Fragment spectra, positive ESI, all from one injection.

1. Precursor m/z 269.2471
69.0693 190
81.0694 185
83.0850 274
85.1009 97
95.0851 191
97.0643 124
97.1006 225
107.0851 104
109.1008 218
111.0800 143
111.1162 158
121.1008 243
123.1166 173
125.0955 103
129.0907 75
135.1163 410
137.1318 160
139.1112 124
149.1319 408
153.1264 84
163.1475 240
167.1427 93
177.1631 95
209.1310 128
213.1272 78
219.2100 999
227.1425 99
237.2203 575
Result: Composition C17H33O2+; not identified further. Class: Fatty Acyls. Confidence 1.00. RT = 614 s.
Peak assignments: m/z 69.0693 C5H9+ | m/z 81.0694 C6H9+ loss of C11H24O2 | m/z 83.0850 C6H11+ loss of C11H22O2 | m/z 85.1009 C6H13+ loss of C11H20O2 | m/z 95.0851 C7H11+ loss of C10H22O2 | m/z 97.0643 C6H9O+ loss of C11H24O | m/z 97.1006 C7H13+ loss of C10H20O2 | m/z 107.0851 C8H11+ loss of C9H22O2 | m/z 109.1008 C8H13+ loss of C9H20O2 | m/z 111.0800 C7H11O+ loss of C10H22O | m/z 111.1162 C8H15+ loss of C9H18O2 | m/z 121.1008 C9H13+ loss of C8H20O2 | m/z 123.1166 C9H15+ loss of C8H18O2 | m/z 125.0955 C8H13O+ loss of C9H20O | m/z 129.0907 C7H13O2+ loss of C10H20 | m/z 135.1163 C10H15+ loss of C7H18O2 | m/z 137.1318 C10H17+ loss of C7H16O2 | m/z 139.1112 C9H15O+ loss of C8H18O | m/z 153.1264 C10H17O+ loss of C7H16O | m/z 167.1427 C11H19O+ loss of C6H14O | m/z 219.2100 C16H27+ loss of CH6O2 | m/z 237.2203 C16H29O+ loss of CH4O
Candidates for C17H34O3 [M+H-H2O]+, with the chance of each: methyl 7-hydroxyhexadecanoate, CCCCCCCCCC(O)CCCCCC(=O)OC, p=0.07 | methyl 10-hydroxyhexadecanoate, CCCCCCC(O)CCCCCCCCC(=O)OC, p=0.07 | methyl 8-hydroxyhexadecanoate, CCCCCCCCC(O)CCCCCCC(=O)OC, p=0.06 | methyl 6-hydroxyhexadecanoate, CCCCCCCCCCC(O)CCCCC(=O)OC, p=0.05 | methyl 9-hydroxyhexadecanoate, CCCCCCCC(O)CCCCCCCC(=O)OC, p=0.03 | other, p=0.72

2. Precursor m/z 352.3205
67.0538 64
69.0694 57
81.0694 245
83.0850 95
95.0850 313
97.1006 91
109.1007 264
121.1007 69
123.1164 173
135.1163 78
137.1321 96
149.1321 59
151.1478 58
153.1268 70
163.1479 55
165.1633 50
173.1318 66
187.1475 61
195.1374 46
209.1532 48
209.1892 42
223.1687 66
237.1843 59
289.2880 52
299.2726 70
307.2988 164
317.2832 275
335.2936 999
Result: Composition C22H42NO2+; not identified further. Confidence 0.99. RT = 629 s.
Peak assignments: m/z 67.0538 C5H7+ | m/z 69.0694 C5H9+ | m/z 81.0694 C6H9+ | m/z 83.0850 C6H11+ | m/z 95.0850 C7H11+ | m/z 97.1006 C7H13+ | m/z 109.1007 C8H13+ | m/z 121.1007 C9H13+ | m/z 123.1164 C9H15+ | m/z 135.1163 C10H15+ | m/z 137.1321 C10H17+ | m/z 149.1321 C11H17+ | m/z 151.1478 C11H19+ | m/z 153.1268 C10H17O+ loss of C12H25NO | m/z 163.1479 C12H19+ loss of C10H23NO2 | m/z 165.1633 C12H21+ loss of C10H21NO2 | m/z 173.1318 C13H17+ loss of C9H25NO2 | m/z 187.1475 C14H19+ loss of C8H23NO2 | m/z 195.1374 C12H19O2+ loss of C10H23N | m/z 209.1532 C13H21O2+ loss of C9H21N | m/z 209.1892 C14H25O+ loss of C8H17NO | m/z 223.1687 C14H23O2+ loss of C8H19N | m/z 237.1843 C15H25O2+ loss of C7H17N | m/z 289.2880 C21H37+ loss of CH5NO2 | m/z 299.2726 C22H35+ loss of 2 H2O + NH3 | m/z 307.2988 C21H39O+ loss of CH3NO | m/z 317.2832 C22H37O+ loss of H2O + NH3 | m/z 335.2936 C22H39O2+ loss of NH3

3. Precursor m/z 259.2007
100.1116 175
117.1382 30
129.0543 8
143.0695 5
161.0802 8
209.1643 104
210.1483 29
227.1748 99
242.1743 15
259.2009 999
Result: C13H27N2O3+; most likely C13H26N2O3 as [M+H]+. No structure assigned. Class: Fatty Acyls. Confidence 0.98. RT = 166 s.
Peak assignments: m/z 100.1116 C6H14N+ loss of C7H13NO3 | m/z 117.1382 C6H17N2+ loss of C7H10O3 | m/z 129.0543 C6H9O3+ loss of C7H18N2 | m/z 209.1643 C12H21N2O+ loss of CH6O2 | m/z 210.1483 C12H20NO2+ loss of CH7NO | m/z 227.1748 C12H23N2O2+ loss of CH4O | m/z 242.1743 C13H24NO3+ loss of NH3 | m/z 259.2009 C13H27N2O3+ (precursor)
Candidates for C13H26N2O3 [M+H]+, with the chance of each: 7-(6-aminohexylamino)-7-oxoheptanoic acid, NCCCCCCNC(=O)CCCCCC(=O)O, p=0.47 | methyl 6-(6-aminohexylamino)-6-oxohexanoate, COC(=O)CCCCC(=O)NCCCCCCN, p=0.10 | other, p=0.43

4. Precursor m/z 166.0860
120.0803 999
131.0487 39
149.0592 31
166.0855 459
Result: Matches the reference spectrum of Phenylalanine. Formula C9H11NO2, ion [M+H]+, structure NC(Cc1ccccc1)C(=O)O. (Carboxylic acids and derivatives). RT = 86 s.
Peak assignments: m/z 120.0803 C8H10N+ loss of CH2O2 | m/z 131.0487 C9H7O+ loss of H2O + NH3 | m/z 149.0592 C9H9O2+ loss of NH3 | m/z 166.0855 C9H12NO2+ (precursor)

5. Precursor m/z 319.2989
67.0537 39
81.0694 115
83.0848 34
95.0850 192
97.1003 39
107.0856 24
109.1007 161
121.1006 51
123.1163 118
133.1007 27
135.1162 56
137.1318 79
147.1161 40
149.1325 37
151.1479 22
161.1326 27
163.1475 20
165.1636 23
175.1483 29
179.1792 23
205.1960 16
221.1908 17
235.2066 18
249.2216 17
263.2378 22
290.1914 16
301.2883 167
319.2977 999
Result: Composition C22H39O+; not identified further. Class: Fatty Acyls. Confidence 1.00. RT = 681 s.
Peak assignments: m/z 67.0537 C5H7+ | m/z 81.0694 C6H9+ | m/z 83.0848 C6H11+ | m/z 95.0850 C7H11+ | m/z 97.1003 C7H13+ | m/z 107.0856 C8H11+ | m/z 109.1007 C8H13+ | m/z 121.1006 C9H13+ loss of C13H26O | m/z 123.1163 C9H15+ loss of C13H24O | m/z 133.1007 C10H13+ loss of C12H26O | m/z 135.1162 C10H15+ loss of C12H24O | m/z 137.1318 C10H17+ loss of C12H22O | m/z 147.1161 C11H15+ loss of C11H24O | m/z 149.1325 C11H17+ loss of C11H22O | m/z 151.1479 C11H19+ loss of C11H20O | m/z 161.1326 C12H17+ loss of C10H22O | m/z 163.1475 C12H19+ loss of C10H20O | m/z 165.1636 C12H21+ loss of C10H18O | m/z 175.1483 C13H19+ loss of C9H20O | m/z 179.1792 C13H23+ loss of C9H16O | m/z 301.2883 C22H37+ loss of H2O | m/z 319.2977 C22H39O+ (precursor)

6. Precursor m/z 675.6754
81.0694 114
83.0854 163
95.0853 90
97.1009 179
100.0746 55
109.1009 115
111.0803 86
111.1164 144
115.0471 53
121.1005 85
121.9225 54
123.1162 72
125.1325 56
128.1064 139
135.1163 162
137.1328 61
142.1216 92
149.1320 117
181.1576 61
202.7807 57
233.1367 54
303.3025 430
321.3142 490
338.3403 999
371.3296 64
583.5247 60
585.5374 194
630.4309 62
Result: Composition C44H87N2O2+; not identified further. Class: Fatty Acyls. Confidence 0.99. RT = 722 s.
Peak assignments: m/z 81.0694 C6H9+ | m/z 83.0854 C6H11+ | m/z 95.0853 C7H11+ | m/z 97.1009 C7H13+ | m/z 100.0746 C5H10NO+ | m/z 109.1009 C8H13+ | m/z 111.0803 C7H11O+ | m/z 111.1164 C8H15+ | m/z 121.1005 C9H13+ | m/z 123.1162 C9H15+ | m/z 125.1325 C9H17+ | m/z 128.1064 C7H14NO+ | m/z 135.1163 C10H15+ | m/z 137.1328 C10H17+ | m/z 142.1216 C8H16NO+ | m/z 149.1320 C11H17+ | m/z 181.1576 C12H21O+ | m/z 303.3025 C22H39+ | m/z 321.3142 C22H41O+ | m/z 338.3403 C22H44NO+ | m/z 371.3296 C26H43O+

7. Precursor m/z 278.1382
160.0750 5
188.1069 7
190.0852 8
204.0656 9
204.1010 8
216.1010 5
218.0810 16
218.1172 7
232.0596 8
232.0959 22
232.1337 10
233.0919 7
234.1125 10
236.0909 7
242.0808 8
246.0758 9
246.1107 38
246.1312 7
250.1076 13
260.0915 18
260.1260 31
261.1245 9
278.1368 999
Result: Composition C15H20NO4+; not identified further. Confidence 1.00. RT = 70 s.
Peak assignments: m/z 160.0750 C10H10NO+ loss of C5H10O3 | m/z 188.1069 C12H14NO+ loss of C3H6O3 | m/z 190.0852 C11H12NO2+ loss of C4H8O2 | m/z 204.0656 C11H10NO3+ loss of C4H10O | m/z 204.1010 C12H14NO2+ loss of C3H6O2 | m/z 216.1010 C13H14NO2+ loss of C2H6O2 | m/z 218.0810 C12H12NO3+ loss of C3H8O | m/z 218.1172 C13H16NO2+ loss of C2H4O2 | m/z 232.0959 C13H14NO3+ loss of C2H6O | m/z 234.1125 C13H16NO3+ loss of C2H4O | m/z 236.0909 C12H14NO4+ loss of C3H6 | m/z 246.1107 C14H16NO3+ loss of CH4O | m/z 278.1368 C15H20NO4+ (precursor)

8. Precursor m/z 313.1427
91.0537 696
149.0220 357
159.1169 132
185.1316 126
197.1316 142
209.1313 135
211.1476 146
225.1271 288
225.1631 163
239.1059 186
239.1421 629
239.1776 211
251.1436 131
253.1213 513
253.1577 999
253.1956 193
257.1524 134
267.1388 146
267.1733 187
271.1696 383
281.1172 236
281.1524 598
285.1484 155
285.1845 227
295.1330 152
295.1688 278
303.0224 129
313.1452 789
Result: Composition C19H21O4+; not identified further. Confidence 1.00. RT = 585 s.
Peak assignments: m/z 91.0537 C7H7+ | m/z 149.0220 C8H5O3+ loss of C11H16O | m/z 159.1169 C12H15+ loss of C7H6O4 | m/z 185.1316 C14H17+ loss of C5H4O4 | m/z 197.1316 C15H17+ loss of C4H4O4 | m/z 209.1313 C16H17+ loss of C3H4O4 | m/z 211.1476 C16H19+ loss of C3H2O4 | m/z 225.1271 C16H17O+ loss of C3H4O3 | m/z 225.1631 C17H21+ loss of C2O4 | m/z 239.1059 C16H15O2+ loss of C3H6O2 | m/z 239.1421 C17H19O+ loss of C2H2O3 | m/z 253.1213 C17H17O2+ loss of C2H4O2 | m/z 257.1524 C17H21O2+ loss of C2O2 | m/z 313.1452 C19H21O4+ (precursor)

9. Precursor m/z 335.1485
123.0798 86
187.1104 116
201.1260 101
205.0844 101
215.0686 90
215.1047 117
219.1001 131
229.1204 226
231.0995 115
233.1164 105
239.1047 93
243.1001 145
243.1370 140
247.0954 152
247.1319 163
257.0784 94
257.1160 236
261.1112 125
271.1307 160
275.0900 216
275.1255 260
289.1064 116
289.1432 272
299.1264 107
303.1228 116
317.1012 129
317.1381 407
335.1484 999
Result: Composition C18H23O6+; not identified further. Confidence 1.00. RT = 955 s.
Peak assignments: m/z 123.0798 C8H11O+ | m/z 187.1104 C13H15O+ loss of C5H8O5 | m/z 201.1260 C14H17O+ loss of C4H6O5 | m/z 205.0844 C12H13O3+ loss of C6H10O3 | m/z 215.0686 C13H11O3+ loss of C5H12O3 | m/z 219.1001 C13H15O3+ loss of C5H8O3 | m/z 229.1204 C15H17O2+ loss of C3H6O4 | m/z 233.1164 C14H17O3+ loss of C4H6O3 | m/z 243.1001 C15H15O3+ loss of C3H8O3 | m/z 243.1370 C16H19O2+ loss of C2H4O4 | m/z 247.0954 C14H15O4+ loss of C4H8O2 | m/z 247.1319 C15H19O3+ loss of C3H4O3 | m/z 257.1160 C16H17O3+ loss of C2H6O3 | m/z 261.1112 C15H17O4+ loss of C3H6O2 | m/z 275.0900 C15H15O5+ loss of C3H8O | m/z 289.1064 C16H17O5+ loss of C2H6O | m/z 289.1432 C17H21O4+ loss of CH2O2 | m/z 299.1264 C18H19O4+ loss of 2 H2O | m/z 317.1381 C18H21O5+ loss of H2O | m/z 335.1484 C18H23O6+ (precursor)

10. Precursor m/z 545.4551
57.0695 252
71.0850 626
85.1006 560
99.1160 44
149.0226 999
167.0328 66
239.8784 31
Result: Composition C35H61O4+; not identified further. Class: Benzene and substituted derivatives. Confidence 0.98. RT = 658 s.
Peak assignments: m/z 57.0695 C4H9+ | m/z 71.0850 C5H11+ | m/z 85.1006 C6H13+ | m/z 99.1160 C7H15+ | m/z 149.0226 C8H5O3+ | m/z 167.0328 C8H7O4+

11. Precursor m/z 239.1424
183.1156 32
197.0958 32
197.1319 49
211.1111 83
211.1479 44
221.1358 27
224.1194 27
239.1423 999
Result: The ion is best explained as C17H19O+. RT = 535 s.
Peak assignments: m/z 183.1156 C14H15+ loss of C3H4O | m/z 197.0958 C14H13O+ loss of C3H6 | m/z 197.1319 C15H17+ loss of C2H2O | m/z 211.1111 C15H15O+ loss of C2H4 | m/z 211.1479 C16H19+ loss of CO | m/z 224.1194 C16H16O+• | m/z 239.1423 C17H19O+ (precursor)

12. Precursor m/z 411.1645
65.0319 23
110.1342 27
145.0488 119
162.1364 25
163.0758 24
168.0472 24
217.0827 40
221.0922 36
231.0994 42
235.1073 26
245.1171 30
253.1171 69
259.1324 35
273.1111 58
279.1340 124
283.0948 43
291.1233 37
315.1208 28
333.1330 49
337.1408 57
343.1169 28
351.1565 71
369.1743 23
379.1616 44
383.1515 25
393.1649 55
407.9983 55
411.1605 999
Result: Unassigned. RT = 332 s

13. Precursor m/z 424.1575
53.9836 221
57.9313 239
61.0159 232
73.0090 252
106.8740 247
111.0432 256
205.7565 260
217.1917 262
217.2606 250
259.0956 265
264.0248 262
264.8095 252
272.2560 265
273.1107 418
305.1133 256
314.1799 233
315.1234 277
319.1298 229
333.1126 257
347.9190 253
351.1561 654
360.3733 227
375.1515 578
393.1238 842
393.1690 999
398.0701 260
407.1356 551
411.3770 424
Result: No annotation. RT = 281 s

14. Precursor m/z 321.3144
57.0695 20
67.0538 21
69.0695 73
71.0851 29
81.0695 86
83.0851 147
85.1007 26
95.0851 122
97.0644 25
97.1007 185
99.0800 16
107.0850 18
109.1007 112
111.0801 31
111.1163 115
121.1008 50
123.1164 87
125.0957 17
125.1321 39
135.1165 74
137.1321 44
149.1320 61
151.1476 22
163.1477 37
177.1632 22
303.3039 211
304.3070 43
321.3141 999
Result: Composition C22H41O+; not identified further. Class: Fatty Acyls. Possibly formed in the source. Confidence 1.00. RT = 723 s.
Peak assignments: m/z 57.0695 C4H9+ | m/z 67.0538 C5H7+ | m/z 69.0695 C5H9+ | m/z 71.0851 C5H11+ | m/z 81.0695 C6H9+ | m/z 83.0851 C6H11+ | m/z 85.1007 C6H13+ | m/z 95.0851 C7H11+ | m/z 97.0644 C6H9O+ | m/z 97.1007 C7H13+ | m/z 99.0800 C6H11O+ | m/z 107.0850 C8H11+ | m/z 109.1007 C8H13+ | m/z 111.0801 C7H11O+ | m/z 111.1163 C8H15+ | m/z 121.1008 C9H13+ | m/z 123.1164 C9H15+ loss of C13H26O | m/z 125.0957 C8H13O+ loss of C14H28 | m/z 125.1321 C9H17+ loss of C13H24O | m/z 135.1165 C10H15+ loss of C12H26O | m/z 137.1321 C10H17+ loss of C12H24O | m/z 149.1320 C11H17+ loss of C11H24O | m/z 151.1476 C11H19+ loss of C11H22O | m/z 163.1477 C12H19+ loss of C10H22O | m/z 177.1632 C13H21+ loss of C9H20O | m/z 303.3039 C22H39+ loss of H2O | m/z 321.3141 C22H41O+ (precursor)

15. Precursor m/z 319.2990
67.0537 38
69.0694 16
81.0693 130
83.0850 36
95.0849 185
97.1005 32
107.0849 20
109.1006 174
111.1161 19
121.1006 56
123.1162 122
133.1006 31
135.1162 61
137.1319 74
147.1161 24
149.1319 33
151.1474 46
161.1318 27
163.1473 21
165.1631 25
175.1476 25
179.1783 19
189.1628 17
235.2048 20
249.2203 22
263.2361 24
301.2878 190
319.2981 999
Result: Composition C22H39O+; not identified further. Class: Fatty Acyls. Confidence 1.00. RT = 713 s.
Peak assignments: m/z 67.0537 C5H7+ | m/z 69.0694 C5H9+ | m/z 81.0693 C6H9+ | m/z 83.0850 C6H11+ | m/z 95.0849 C7H11+ | m/z 97.1005 C7H13+ | m/z 107.0849 C8H11+ | m/z 109.1006 C8H13+ | m/z 111.1161 C8H15+ | m/z 121.1006 C9H13+ loss of C13H26O | m/z 123.1162 C9H15+ loss of C13H24O | m/z 133.1006 C10H13+ loss of C12H26O | m/z 135.1162 C10H15+ loss of C12H24O | m/z 137.1319 C10H17+ loss of C12H22O | m/z 147.1161 C11H15+ loss of C11H24O | m/z 149.1319 C11H17+ loss of C11H22O | m/z 151.1474 C11H19+ loss of C11H20O | m/z 161.1318 C12H17+ loss of C10H22O | m/z 163.1473 C12H19+ loss of C10H20O | m/z 165.1631 C12H21+ loss of C10H18O | m/z 175.1476 C13H19+ loss of C9H20O | m/z 179.1783 C13H23+ loss of C9H16O | m/z 189.1628 C14H21+ loss of C8H18O | m/z 235.2048 C16H27O+ loss of C6H12 | m/z 249.2203 C17H29O+ loss of C5H10 | m/z 263.2361 C18H31O+ loss of C4H8 | m/z 301.2878 C22H37+ loss of H2O | m/z 319.2981 C22H39O+ (precursor)

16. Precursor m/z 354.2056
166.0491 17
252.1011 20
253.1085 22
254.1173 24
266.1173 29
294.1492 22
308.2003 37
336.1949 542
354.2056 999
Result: Composition C22H28NO3+; not identified further. Confidence 1.00. RT = 560 s.
Peak assignments: m/z 254.1173 C16H16NO2+ loss of C6H12O | m/z 266.1173 C17H16NO2+ loss of C5H12O | m/z 308.2003 C21H26NO+ loss of CH2O2 | m/z 336.1949 C22H26NO2+ loss of H2O | m/z 354.2056 C22H28NO3+ (precursor)

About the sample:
Source given for the study: environmental samples
Instrument: Q Exactive
Study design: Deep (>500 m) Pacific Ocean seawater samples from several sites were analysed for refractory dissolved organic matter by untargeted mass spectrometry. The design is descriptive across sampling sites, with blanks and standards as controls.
Material: deep seawater dissolved organic matter
Setting: Station M, Pacific, deep water (>500 m)
Data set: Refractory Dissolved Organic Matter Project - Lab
Tags: dissolved organic matter
